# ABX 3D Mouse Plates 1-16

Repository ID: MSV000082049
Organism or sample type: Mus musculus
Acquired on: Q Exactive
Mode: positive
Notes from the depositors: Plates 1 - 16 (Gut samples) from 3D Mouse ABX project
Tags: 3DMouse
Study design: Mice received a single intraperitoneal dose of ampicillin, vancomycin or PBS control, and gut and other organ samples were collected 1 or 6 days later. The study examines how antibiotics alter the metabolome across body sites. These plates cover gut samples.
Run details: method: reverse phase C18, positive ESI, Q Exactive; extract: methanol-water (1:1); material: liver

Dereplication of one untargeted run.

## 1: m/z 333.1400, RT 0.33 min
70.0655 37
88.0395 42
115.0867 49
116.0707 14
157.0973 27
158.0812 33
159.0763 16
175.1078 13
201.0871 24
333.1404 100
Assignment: Ion C12H21N4O7+, likely [M+H]+ of C12H20N4O7; structure open. Class: Carboxylic acids and derivatives.
Chance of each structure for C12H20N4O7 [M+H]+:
  CC(=O)NC(CCCNC(=N)NC(CC(=O)O)C(=O)O)C(=O)O (in silico): 22%
  not listed: 78%
Peak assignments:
  m/z 333.1404 precursor
  m/z 201.0871 C8H13N2O4+ (loss of C4H8N2O3)
  m/z 175.1078 C7H15N2O3+ (loss of C5H6N2O4)
  m/z 159.0763 C6H11N2O3+ (loss of C6H10N2O4)
  m/z 158.0812 C7H12NO3+ (loss of C5H9N3O4)
  m/z 157.0973 C7H13N2O2+ (loss of C5H8N2O5)
  m/z 116.0707 C5H10NO2+
  m/z 115.0867 C5H11N2O+
  m/z 88.0395 C3H6NO2+
  m/z 70.0655 C4H8N+

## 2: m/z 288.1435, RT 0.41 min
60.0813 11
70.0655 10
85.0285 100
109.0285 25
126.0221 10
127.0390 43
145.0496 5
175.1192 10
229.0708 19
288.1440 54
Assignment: Ion formula C13H22NO6+; adduct and structure open. Class: Fatty Acyls.
Peak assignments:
  m/z 288.1440 precursor
  m/z 229.0708 C10H13O6+ (loss of C3H9N)
  m/z 145.0496 C6H9O4+ (loss of C7H13NO2)
  m/z 127.0390 C6H7O3+ (loss of C7H15NO3)
  m/z 109.0285 C6H5O2+ (loss of C7H17NO4)
  m/z 85.0285 C4H5O2+
  m/z 70.0655 C4H8N+
  m/z 60.0813 C3H10N+

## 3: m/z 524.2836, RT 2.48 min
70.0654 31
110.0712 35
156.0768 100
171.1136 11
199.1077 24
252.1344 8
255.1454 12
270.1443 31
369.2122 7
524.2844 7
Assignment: Ion C23H38N7O7+, likely [M+H]+ of C23H37N7O7; structure open. Class: Polypeptides.
Chance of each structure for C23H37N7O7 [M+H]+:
  CC(NC(=O)C1CCCN1C(=O)C(N)C(C)O)C(=O)NC(C(=O)NC(Cc1cnc[nH]1)C(=O)O)C(C)C (in silico): 18%
  not listed: 82%
Peak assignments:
  m/z 524.2844 precursor
  m/z 270.1443 C12H20N3O4+
  m/z 255.1454 C11H19N4O3+
  m/z 252.1344 C12H18N3O3+
  m/z 199.1077 C9H15N2O3+
  m/z 171.1136 C8H15N2O2+
  m/z 156.0768 C6H10N3O2+
  m/z 110.0712 C5H8N3+
  m/z 70.0654 C4H8N+

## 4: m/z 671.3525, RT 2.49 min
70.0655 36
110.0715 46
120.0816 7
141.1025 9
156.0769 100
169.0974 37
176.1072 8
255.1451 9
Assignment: Ion formula C32H47N8O8+; adduct and structure open.
Peak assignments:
  m/z 176.1072 C11H14NO+
  m/z 169.0974 C8H13N2O2+
  m/z 156.0769 C6H10N3O2+
  m/z 141.1025 C7H13N2O+
  m/z 120.0816 C8H10N+
  m/z 110.0715 C5H8N3+
  m/z 70.0655 C4H8N+

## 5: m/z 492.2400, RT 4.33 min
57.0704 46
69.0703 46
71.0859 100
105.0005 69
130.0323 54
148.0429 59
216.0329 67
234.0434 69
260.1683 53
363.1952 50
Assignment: Ion C21H38N3O8S+, likely [M+H]+ of C21H37N3O8S; structure open. Class: Carboxylic acids and derivatives.
Chance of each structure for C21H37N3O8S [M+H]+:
  CCCCC(CC)COC(=O)CCSCC(NC(=O)CCC(N)C(=O)O)C(=O)NCC(=O)O (in silico): 13%
  CCCCCCCCOC(=O)CCSCC(NC(=O)CCC(N)C(=O)O)C(=O)NCC(=O)O (in silico): 4%
  not listed: 83%
Peak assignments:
  m/z 363.1952 C16H31N2O5S+ (loss of C5H7NO3)
  m/z 260.1683 C13H26NO2S+
  m/z 234.0434 C8H12NO5S+
  m/z 216.0329 C8H10NO4S+
  m/z 148.0429 C5H10NO2S+
  m/z 130.0323 C5H8NOS+
  m/z 105.0005 C3H5O2S+
  m/z 71.0859 C5H11+
  m/z 69.0703 C5H9+
  m/z 57.0704 C4H9+

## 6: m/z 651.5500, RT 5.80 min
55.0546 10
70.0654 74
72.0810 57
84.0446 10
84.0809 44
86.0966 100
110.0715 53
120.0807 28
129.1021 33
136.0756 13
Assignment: Formula C37H68F2N6O ([M+H]+), rings plus double bonds: 6. No structure assigned.
Peak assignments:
  m/z 136.0756 C8H10NO+
  m/z 129.1021 C6H13N2O+
  m/z 120.0807 C8H10N+
  m/z 110.0715 C5H8N3+
  m/z 86.0966 C5H12N+
  m/z 84.0809 C5H10N+
  m/z 84.0446 C4H6NO+
  m/z 72.0810 C4H10N+
  m/z 70.0654 C4H8N+
  m/z 55.0546 C4H7+

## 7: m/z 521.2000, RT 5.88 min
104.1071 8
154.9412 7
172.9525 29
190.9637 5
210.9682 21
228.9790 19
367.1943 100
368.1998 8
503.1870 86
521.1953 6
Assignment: No confident match or formula.

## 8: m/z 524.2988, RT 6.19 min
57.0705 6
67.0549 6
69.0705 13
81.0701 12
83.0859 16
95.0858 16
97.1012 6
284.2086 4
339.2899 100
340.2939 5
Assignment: Ion formula C24H47NO9P+; adduct and structure open. Class: Glycerophospholipids.
Peak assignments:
  m/z 339.2899 C21H39O3+ (loss of C3H8NO6P)
  m/z 97.1012 C7H13+
  m/z 95.0858 C7H11+
  m/z 83.0859 C6H11+
  m/z 81.0701 C6H9+
  m/z 69.0705 C5H9+
  m/z 67.0549 C5H7+
  m/z 57.0705 C4H9+
